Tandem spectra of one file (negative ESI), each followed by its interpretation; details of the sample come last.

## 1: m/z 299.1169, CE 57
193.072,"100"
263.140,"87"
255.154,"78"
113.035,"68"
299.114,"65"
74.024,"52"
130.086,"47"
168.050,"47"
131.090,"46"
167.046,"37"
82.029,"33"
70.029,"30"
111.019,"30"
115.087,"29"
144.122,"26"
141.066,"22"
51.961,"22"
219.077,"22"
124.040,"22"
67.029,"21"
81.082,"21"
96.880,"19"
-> [M+Cl]- of C14H20N2O3: Valylphenylalanine, CC(C)C(N)C(=O)NC(Cc1ccccc1)C(=O)O, or an isomer much like it. This ion alone may not settle the call. RT = 134 s

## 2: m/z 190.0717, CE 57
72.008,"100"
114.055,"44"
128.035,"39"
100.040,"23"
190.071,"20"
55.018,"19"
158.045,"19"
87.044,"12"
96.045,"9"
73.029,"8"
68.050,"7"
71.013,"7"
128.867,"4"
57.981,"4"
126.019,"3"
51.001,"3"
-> Likely formula C7H13NO5 ([M-H]-, ion C7H12NO5-). RT = 134 s.
Chance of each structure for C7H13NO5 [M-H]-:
7% COC(=O)C(C)NC(CO)C(=O)O (in silico)
3% COC(=O)C(CO)NC(C)C(=O)O (in silico)
90% none of these

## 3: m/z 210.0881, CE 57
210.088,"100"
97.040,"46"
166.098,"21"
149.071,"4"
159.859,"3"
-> Peaks explained: 166.098 C8H12N3O-, 97.040 C4H5N2O-. The ion is C9H12N3O3-. RT = 134 s

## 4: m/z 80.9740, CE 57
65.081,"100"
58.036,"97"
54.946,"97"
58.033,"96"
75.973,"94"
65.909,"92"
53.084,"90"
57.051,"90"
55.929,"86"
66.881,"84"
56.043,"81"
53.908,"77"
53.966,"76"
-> Unassigned. RT = 134 s

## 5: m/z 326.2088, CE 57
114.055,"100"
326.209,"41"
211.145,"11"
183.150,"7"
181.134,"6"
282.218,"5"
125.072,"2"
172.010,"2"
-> Fragment formulas: 211.145 C11H19N2O2-, 183.150 C10H19N2O-, 181.134 C10H17N2O-, 114.055 C5H8NO2-. Likely formula C16H29N3O4 ([M-H]-, ion C16H28N3O4-). RT = 135 s

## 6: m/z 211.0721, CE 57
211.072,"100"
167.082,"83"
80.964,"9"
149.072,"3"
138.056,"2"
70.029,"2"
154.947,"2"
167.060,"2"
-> Likely formula C9H12N2O4 ([M-H]-, ion C9H11N2O4-). RT = 136 s

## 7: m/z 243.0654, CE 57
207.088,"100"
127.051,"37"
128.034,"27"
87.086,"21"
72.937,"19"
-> Likely formula C9H12N4O2 ([M+Cl]-, ion C9H12ClN4O2-). Likely class: Carboxylic acids and derivatives. This ion alone may not settle the call. RT = 136 s

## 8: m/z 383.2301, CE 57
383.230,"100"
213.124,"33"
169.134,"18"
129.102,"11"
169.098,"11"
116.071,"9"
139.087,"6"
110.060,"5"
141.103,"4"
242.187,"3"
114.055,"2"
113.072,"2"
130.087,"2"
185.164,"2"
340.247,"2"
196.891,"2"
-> The ion is C18H31N4O5-. RT = 136 s

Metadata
Mass spectrometer: Thermo Q Exactive HF hybrid Orbitrap
Study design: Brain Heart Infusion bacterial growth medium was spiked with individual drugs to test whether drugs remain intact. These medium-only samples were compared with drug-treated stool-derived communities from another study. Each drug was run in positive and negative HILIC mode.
Material: bacterial growth medium
Run type: medium control
Dose: 20 µM
Medium: Brain Heart Infusion
This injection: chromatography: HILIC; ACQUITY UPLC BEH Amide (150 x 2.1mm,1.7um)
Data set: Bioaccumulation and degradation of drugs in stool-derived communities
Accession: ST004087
